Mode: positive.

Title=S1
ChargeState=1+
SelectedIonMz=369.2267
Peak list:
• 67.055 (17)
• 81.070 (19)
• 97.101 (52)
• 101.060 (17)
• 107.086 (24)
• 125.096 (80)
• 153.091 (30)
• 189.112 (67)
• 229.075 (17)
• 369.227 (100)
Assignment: Composition C20H33O6+; not identified further. (p = 1.00). It comes off at 186 s.
Peak formulas, by exact mass: 67.055 C5H7+ | 81.070 C6H9+ | 97.101 C7H13+ | 101.060 C5H9O2+ | 107.086 C8H11+ | 125.096 C8H13O+ | 153.091 C9H13O2+ | 189.112 C9H17O4+ (loss of C11H16O2) | 369.227 C20H33O6+ precursor

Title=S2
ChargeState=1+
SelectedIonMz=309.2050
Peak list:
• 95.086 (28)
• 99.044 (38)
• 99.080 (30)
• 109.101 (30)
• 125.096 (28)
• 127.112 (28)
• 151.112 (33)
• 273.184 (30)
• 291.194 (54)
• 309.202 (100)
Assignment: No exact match. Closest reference: FA 18:3;O2 ([M+H-H2O]+ 293.2111), shifted by +15.9949 (+O). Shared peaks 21, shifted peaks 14. That gives C18H29O4+. The formula is firmer than the structure. It comes off at 186 s.
Peak formulas, by exact mass: 95.086 C7H11+ | 99.044 C5H7O2+ | 99.080 C6H11O+ | 109.101 C8H13+ | 125.096 C8H13O+ (loss of C10H16O3) | 151.112 C10H15O+ (loss of C8H14O3) | 291.194 C18H27O3+ (loss of H2O) | 309.202 C18H29O4+ precursor

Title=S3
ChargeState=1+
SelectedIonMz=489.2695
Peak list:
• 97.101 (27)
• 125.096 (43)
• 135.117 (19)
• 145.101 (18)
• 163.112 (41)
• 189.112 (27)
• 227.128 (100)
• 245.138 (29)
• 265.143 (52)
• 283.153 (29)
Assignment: Composition C24H41O10+; not identified further. (p = 0.98). It comes off at 189 s.
Peak formulas, by exact mass: 97.101 C7H13+ | 125.096 C8H13O+ | 135.117 C10H15+ | 145.101 C11H13+ | 163.112 C11H15O+ | 189.112 C9H17O4+ | 227.128 C12H19O4+ | 245.138 C12H21O5+ | 265.143 C15H21O4+ | 283.153 C15H23O5+

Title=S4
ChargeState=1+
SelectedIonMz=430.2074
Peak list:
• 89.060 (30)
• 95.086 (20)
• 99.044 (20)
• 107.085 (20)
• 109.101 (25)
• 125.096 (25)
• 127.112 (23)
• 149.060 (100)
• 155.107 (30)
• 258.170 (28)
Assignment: Composition C20H32NO9+; not identified further. Class: Benzene and substituted derivatives. (p = 0.94). It comes off at 191 s.
Peak formulas, by exact mass: 89.060 C4H9O2+ | 95.086 C7H11+ | 99.044 C5H7O2+ | 107.085 C8H11+ | 109.101 C8H13+ | 125.096 C8H13O+ | 127.112 C8H15O+ | 149.060 C9H9O2+ | 155.107 C9H15O2+ | 258.170 C13H24NO4+ (loss of C7H8O5)

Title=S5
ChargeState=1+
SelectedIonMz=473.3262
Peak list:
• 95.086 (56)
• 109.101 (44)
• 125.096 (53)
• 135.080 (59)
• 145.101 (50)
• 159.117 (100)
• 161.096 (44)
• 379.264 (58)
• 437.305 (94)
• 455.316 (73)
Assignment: Composition C29H45O5+; not identified further. (p = 1.00). It comes off at 191 s.
Peak formulas, by exact mass: 95.086 C7H11+ | 109.101 C8H13+ | 125.096 C8H13O+ | 135.080 C9H11O+ | 145.101 C11H13+ | 159.117 C12H15+ | 161.096 C11H13O+ | 379.264 C26H35O2+ (loss of C3H10O3) | 437.305 C29H41O3+ (loss of 2 H2O) | 455.316 C29H43O4+ (loss of H2O)

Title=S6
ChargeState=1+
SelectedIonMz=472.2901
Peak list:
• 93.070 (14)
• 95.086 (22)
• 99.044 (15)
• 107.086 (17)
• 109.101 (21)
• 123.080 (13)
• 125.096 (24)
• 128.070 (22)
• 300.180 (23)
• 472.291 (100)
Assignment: Composition C24H42NO8+; not identified further. (p = 0.96). It comes off at 198 s.
Peak formulas, by exact mass: 93.070 C7H9+ | 95.086 C7H11+ | 99.044 C5H7O2+ | 107.086 C8H11+ | 109.101 C8H13+ | 123.080 C8H11O+ | 125.096 C8H13O+ | 128.070 C6H10NO2+ | 300.180 C15H26NO5+ (loss of C9H16O3) | 472.291 C24H42NO8+ precursor

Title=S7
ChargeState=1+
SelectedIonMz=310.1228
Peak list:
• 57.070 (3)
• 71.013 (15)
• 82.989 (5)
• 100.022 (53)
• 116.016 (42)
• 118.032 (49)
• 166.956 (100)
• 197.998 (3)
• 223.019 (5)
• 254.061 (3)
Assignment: Unknown. It comes off at 201 s.

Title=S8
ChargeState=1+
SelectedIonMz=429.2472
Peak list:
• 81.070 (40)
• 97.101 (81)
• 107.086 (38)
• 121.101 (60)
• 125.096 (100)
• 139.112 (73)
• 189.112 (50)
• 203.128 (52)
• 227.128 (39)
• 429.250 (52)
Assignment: Composition C22H37O8+; not identified further. (p = 0.98). It comes off at 203 s.
Peak formulas, by exact mass: 81.070 C6H9+ | 97.101 C7H13+ | 107.086 C8H11+ | 121.101 C9H13+ | 125.096 C8H13O+ | 139.112 C9H15O+ | 189.112 C9H17O4+ | 203.128 C10H19O4+ | 227.128 C12H19O4+ | 429.250 C22H37O8+ precursor

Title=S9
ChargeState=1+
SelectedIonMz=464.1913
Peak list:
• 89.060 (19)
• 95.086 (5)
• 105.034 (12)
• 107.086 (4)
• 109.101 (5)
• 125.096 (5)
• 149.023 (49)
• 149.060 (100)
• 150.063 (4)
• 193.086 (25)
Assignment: Likely formula C23H26O9 ([M+NH4]+, ion C23H30NO9+). Class: Benzene and substituted derivatives. (p = 0.96). It comes off at 206 s.
Ranked candidates for C23H26O9 [M+NH4]+: O=C(OCCOCCOC(=O)c1ccccc1C(=O)OCCOCCO)c1ccccc1 (in silico), p=0.23 | something else, p=0.77
Peak formulas, by exact mass: 89.060 C4H9O2+ | 95.086 C7H11+ | 105.034 C7H5O+ | 107.086 C8H11+ | 109.101 C8H13+ | 125.096 C8H13O+ | 149.023 C8H5O3+ | 149.060 C9H9O2+ | 193.086 C11H13O3+

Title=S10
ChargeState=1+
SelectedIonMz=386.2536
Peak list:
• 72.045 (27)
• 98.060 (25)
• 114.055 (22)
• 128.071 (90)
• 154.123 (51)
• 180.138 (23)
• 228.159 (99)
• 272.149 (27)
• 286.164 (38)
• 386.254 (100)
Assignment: Ion formula probably C20H36NO6+. (p = 0.77). It comes off at 207 s.
Peak formulas, by exact mass: 72.045 C3H6NO+ | 98.060 C5H8NO+ | 114.055 C5H8NO2+ | 128.071 C6H10NO2+ | 154.123 C9H16NO+ | 180.138 C11H18NO+ | 228.159 C12H22NO3+ (loss of C8H14O3) | 272.149 C13H22NO5+ (loss of C7H14O) | 286.164 C14H24NO5+ (loss of C6H12O) | 386.254 C20H36NO6+ precursor

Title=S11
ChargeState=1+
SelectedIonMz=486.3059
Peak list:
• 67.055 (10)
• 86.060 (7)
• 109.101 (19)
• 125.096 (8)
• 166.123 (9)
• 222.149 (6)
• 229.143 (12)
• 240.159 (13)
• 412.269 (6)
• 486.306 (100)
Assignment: Composition C25H44NO8+; not identified further. (p = 0.99). It comes off at 209 s.
Peak formulas, by exact mass: 67.055 C5H7+ | 86.060 C4H8NO+ | 109.101 C8H13+ | 125.096 C8H13O+ | 166.123 C10H16NO+ | 222.149 C13H20NO2+ | 229.143 C12H21O4+ | 240.159 C13H22NO3+ | 412.269 C22H38NO6+ (loss of C3H6O2) | 486.306 C25H44NO8+ precursor

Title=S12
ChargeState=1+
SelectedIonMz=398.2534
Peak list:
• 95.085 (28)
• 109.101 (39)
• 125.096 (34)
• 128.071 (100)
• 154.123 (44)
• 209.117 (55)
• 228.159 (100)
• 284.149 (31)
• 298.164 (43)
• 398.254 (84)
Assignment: Ion formula probably C21H36NO6+. (p = 0.80). It comes off at 210 s.
Peak formulas, by exact mass: 95.085 C7H11+ | 109.101 C8H13+ | 125.096 C8H13O+ | 128.071 C6H10NO2+ | 154.123 C9H16NO+ | 209.117 C12H17O3+ (loss of C9H19NO3) | 228.159 C12H22NO3+ (loss of C9H14O3) | 284.149 C14H22NO5+ (loss of C7H14O) | 298.164 C15H24NO5+ (loss of C6H12O) | 398.254 C21H36NO6+ precursor

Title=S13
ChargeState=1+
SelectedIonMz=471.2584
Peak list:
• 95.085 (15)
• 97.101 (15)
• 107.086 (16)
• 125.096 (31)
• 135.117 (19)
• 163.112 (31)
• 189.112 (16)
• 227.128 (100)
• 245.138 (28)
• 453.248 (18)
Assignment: Ion formula probably C24H39O9+. (p = 0.89). It comes off at 211 s.
Peak formulas, by exact mass: 95.085 C7H11+ | 97.101 C7H13+ | 107.086 C8H11+ | 125.096 C8H13O+ | 135.117 C10H15+ | 163.112 C11H15O+ | 189.112 C9H17O4+ | 227.128 C12H19O4+ | 245.138 C12H21O5+ | 453.248 C24H37O8+ (loss of H2O)

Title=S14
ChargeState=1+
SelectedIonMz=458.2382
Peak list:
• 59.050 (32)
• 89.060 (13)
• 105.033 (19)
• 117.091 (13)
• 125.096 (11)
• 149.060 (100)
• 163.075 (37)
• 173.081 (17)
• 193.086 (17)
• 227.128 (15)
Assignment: Likely formula C22H32O9 ([M+NH4]+, ion C22H36NO9+). Class: Benzene and substituted derivatives. (p = 0.93). It comes off at 214 s.
Peak formulas, by exact mass: 59.050 C3H7O+ | 89.060 C4H9O2+ | 105.033 C7H5O+ | 117.091 C6H13O2+ | 125.096 C8H13O+ | 149.060 C9H9O2+ | 163.075 C10H11O2+ | 173.081 C8H13O4+ | 193.086 C11H13O3+ | 227.128 C12H19O4+

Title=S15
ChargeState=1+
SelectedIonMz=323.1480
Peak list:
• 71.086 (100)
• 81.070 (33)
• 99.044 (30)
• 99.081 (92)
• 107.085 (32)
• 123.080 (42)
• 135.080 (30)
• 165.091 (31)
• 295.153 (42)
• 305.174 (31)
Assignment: Composition C17H23O6+; not identified further. (p = 0.97). It comes off at 220 s.
Peak formulas, by exact mass: 71.086 C5H11+ | 81.070 C6H9+ | 99.044 C5H7O2+ | 99.081 C6H11O+ | 107.085 C8H11+ | 123.080 C8H11O+ | 135.080 C9H11O+ (loss of C8H12O5) | 165.091 C10H13O2+ (loss of C7H10O4) | 295.153 C16H23O5+ (loss of CO)

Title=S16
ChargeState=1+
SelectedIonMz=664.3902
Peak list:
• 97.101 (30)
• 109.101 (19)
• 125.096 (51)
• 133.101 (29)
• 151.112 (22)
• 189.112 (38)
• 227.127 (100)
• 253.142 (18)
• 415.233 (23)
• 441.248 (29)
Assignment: Likely formula C32H54O13 ([M+NH4]+, ion C32H58NO13+). (p = 0.98). It comes off at 222 s.
Peak formulas, by exact mass: 97.101 C7H13+ | 109.101 C8H13+ | 125.096 C8H13O+ | 133.101 C10H13+ | 151.112 C10H15O+ | 189.112 C9H17O4+ | 227.127 C12H19O4+ | 253.142 C14H21O4+ | 415.233 C21H35O8+ | 441.248 C23H37O8+

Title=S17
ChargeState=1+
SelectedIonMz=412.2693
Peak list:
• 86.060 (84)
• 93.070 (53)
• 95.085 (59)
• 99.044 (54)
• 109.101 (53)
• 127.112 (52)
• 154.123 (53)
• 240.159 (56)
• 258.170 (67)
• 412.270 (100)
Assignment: Composition C22H38NO6+; not identified further. (p = 0.92). It comes off at 223 s.
Peak formulas, by exact mass: 86.060 C4H8NO+ | 93.070 C7H9+ | 95.085 C7H11+ | 99.044 C5H7O2+ | 109.101 C8H13+ | 127.112 C8H15O+ | 154.123 C9H16NO+ | 240.159 C13H22NO3+ (loss of C9H16O3) | 258.170 C13H24NO4+ (loss of C9H14O2) | 412.270 C22H38NO6+ precursor

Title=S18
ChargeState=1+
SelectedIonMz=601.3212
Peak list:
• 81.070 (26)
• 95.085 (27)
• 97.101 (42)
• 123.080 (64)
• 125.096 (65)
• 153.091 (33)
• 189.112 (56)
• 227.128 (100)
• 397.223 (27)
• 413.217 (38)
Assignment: Likely formula C30H48O12 ([M+H]+, ion C30H49O12+). (p = 0.92). It comes off at 225 s.
Peak formulas, by exact mass: 81.070 C6H9+ | 95.085 C7H11+ | 97.101 C7H13+ | 123.080 C8H11O+ | 125.096 C8H13O+ | 153.091 C9H13O2+ | 189.112 C9H17O4+ | 227.128 C12H19O4+ | 397.223 C21H33O7+ | 413.217 C21H33O8+ (loss of C9H16O4)

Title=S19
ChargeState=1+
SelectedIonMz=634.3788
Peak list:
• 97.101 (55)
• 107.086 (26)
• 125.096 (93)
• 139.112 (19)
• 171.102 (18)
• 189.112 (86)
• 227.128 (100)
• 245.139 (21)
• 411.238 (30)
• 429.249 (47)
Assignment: Likely formula C31H52O12 ([M+NH4]+, ion C31H56NO12+). (p = 0.96). It comes off at 228 s.
Peak formulas, by exact mass: 97.101 C7H13+ | 107.086 C8H11+ | 125.096 C8H13O+ | 139.112 C9H15O+ | 171.102 C9H15O3+ | 189.112 C9H17O4+ | 227.128 C12H19O4+ | 245.139 C12H21O5+ | 411.238 C22H35O7+ | 429.249 C22H37O8+

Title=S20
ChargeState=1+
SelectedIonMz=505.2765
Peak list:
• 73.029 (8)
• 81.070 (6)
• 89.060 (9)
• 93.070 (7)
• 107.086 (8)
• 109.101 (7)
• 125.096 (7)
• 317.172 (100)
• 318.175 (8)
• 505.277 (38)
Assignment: Likely formula C26H42O8 ([M+Na]+, ion C26H42NaO8+). (p = 0.94). It comes off at 229 s.
Peak formulas, by exact mass: 73.029 C3H5O2+ | 81.070 C6H9+ | 89.060 C4H9O2+ | 93.070 C7H9+ | 107.086 C8H11+ | 109.101 C8H13+ | 125.096 C8H13O+ | 317.172 C17H26NaO4+ (loss of C9H16O4) | 505.277 C26H42NaO8+ precursor

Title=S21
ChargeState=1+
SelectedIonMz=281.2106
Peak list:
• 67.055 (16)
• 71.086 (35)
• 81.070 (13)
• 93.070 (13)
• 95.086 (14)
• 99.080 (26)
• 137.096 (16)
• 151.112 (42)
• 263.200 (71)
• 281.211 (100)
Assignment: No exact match. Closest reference: FA 18:3;O2 ([M+H-H2O]+ 293.2111), shifted by -12.0000 (-C). (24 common, 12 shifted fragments) That gives C17H29O3+. Treat the relationship as a lead only. It comes off at 235 s.
Peak formulas, by exact mass: 67.055 C5H7+ | 71.086 C5H11+ | 81.070 C6H9+ | 93.070 C7H9+ (loss of C10H20O3) | 95.086 C7H11+ (loss of C10H18O3) | 99.080 C6H11O+ (loss of C11H18O2) | 137.096 C9H13O+ (loss of C8H16O2) | 151.112 C10H15O+ (loss of C7H14O2) | 263.200 C17H27O2+ (loss of H2O) | 281.211 C17H29O3+ precursor

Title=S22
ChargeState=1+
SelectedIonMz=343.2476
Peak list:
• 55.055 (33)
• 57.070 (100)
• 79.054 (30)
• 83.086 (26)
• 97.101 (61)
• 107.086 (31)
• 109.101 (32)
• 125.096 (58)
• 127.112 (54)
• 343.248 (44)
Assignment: Composition C19H35O5+; not identified further. (p = 1.00). It comes off at 240 s.
Peak formulas, by exact mass: 55.055 C4H7+ | 57.070 C4H9+ | 79.054 C6H7+ | 83.086 C6H11+ | 97.101 C7H13+ | 107.086 C8H11+ | 109.101 C8H13+ | 125.096 C8H13O+ | 127.112 C8H15O+ | 343.248 C19H35O5+ precursor

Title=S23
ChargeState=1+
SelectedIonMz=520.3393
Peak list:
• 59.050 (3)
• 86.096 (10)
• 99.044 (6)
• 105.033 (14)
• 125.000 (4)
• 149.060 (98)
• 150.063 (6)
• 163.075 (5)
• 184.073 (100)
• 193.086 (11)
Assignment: Composition C26H51NO7P+; not identified further. (p = 1.00). It comes off at 246 s.
Peak formulas, by exact mass: 86.096 C5H12N+ | 99.044 C5H7O2+ | 105.033 C7H5O+ | 125.000 C2H6O4P+ | 149.060 C9H9O2+ | 163.075 C10H11O2+ | 184.073 C5H15NO4P+ | 193.086 C11H13O3+

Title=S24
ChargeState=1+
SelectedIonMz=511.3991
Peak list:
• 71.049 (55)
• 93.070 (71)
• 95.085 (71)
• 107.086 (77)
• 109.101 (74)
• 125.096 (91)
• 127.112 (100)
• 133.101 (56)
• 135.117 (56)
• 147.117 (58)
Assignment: Likely formula C30H54O6 ([M+H]+, ion C30H55O6+). Class: Prenol lipids. (p = 0.93). It comes off at 251 s.
Peak formulas, by exact mass: 71.049 C4H7O+ | 93.070 C7H9+ | 95.085 C7H11+ | 107.086 C8H11+ | 109.101 C8H13+ | 125.096 C8H13O+ | 127.112 C8H15O+ | 133.101 C10H13+ | 135.117 C10H15+ | 147.117 C11H15+

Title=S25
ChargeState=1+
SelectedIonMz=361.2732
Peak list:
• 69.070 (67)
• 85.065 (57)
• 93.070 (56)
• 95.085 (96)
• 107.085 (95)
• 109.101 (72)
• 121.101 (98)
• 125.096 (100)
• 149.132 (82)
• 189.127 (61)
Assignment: Composition C23H37O3+; not identified further. (p = 0.99). It comes off at 251 s.
Peak formulas, by exact mass: 69.070 C5H9+ | 85.065 C5H9O+ | 93.070 C7H9+ | 95.085 C7H11+ | 107.085 C8H11+ | 109.101 C8H13+ | 121.101 C9H13+ | 125.096 C8H13O+ | 149.132 C11H17+ | 189.127 C13H17O+ (loss of C10H20O2)

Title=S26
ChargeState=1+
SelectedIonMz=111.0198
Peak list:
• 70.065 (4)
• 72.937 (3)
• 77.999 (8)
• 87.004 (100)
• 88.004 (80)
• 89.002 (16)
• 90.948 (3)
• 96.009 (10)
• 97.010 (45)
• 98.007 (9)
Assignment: Unknown. It comes off at 274 s.

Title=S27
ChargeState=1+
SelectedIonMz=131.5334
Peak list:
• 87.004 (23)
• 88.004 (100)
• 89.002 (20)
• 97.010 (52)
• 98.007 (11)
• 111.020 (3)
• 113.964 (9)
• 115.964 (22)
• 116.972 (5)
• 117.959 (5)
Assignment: Unknown. It comes off at 301 s.

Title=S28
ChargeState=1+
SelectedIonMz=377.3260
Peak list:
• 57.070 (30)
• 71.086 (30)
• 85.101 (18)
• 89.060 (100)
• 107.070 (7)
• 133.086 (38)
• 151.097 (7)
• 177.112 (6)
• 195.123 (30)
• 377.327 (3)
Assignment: Composition C21H45O5+; not identified further. Class: Organooxygen compounds. (p = 1.00). It comes off at 306 s.
Peak formulas, by exact mass: 57.070 C4H9+ | 71.086 C5H11+ | 85.101 C6H13+ | 107.070 C4H11O3+ | 151.097 C6H15O4+ | 195.123 C8H19O5+ (loss of C13H26) | 377.327 C21H45O5+ precursor

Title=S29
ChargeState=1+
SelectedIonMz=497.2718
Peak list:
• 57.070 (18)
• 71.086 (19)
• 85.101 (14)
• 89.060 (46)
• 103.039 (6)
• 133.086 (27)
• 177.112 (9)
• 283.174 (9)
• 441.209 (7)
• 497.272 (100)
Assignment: Likely formula C24H42O9 ([M+Na]+, ion C24H42NaO9+). (p = 0.92). It comes off at 307 s.
Peak formulas, by exact mass: 57.070 C4H9+ | 71.086 C5H11+ | 85.101 C6H13+ | 89.060 C4H9O2+ | 103.039 C4H7O3+ | 133.086 C6H13O3+ | 177.112 C8H17O4+ | 283.174 C12H27O7+ | 441.209 C20H34NaO9+ (loss of C4H8) | 497.272 C24H42NaO9+ precursor

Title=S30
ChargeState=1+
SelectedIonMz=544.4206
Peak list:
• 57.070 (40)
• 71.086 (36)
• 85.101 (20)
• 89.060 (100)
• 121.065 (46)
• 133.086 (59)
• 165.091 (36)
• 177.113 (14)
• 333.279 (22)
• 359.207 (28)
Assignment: Composition C30H58NO7+; not identified further. Class: Benzene and substituted derivatives. (p = 1.00). It comes off at 321 s.
Peak formulas, by exact mass: 57.070 C4H9+ | 71.086 C5H11+ | 85.101 C6H13+ | 121.065 C8H9O+ | 165.091 C10H13O2+ | 359.207 C18H31O7+ (loss of C12H27N)

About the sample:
Source given for the study: environmental samples
MS platform: Q Exactive
Preparation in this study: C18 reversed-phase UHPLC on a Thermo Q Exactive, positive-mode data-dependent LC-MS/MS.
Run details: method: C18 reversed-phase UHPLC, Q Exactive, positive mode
Data set: EMP 500 Metabolomics
MassIVE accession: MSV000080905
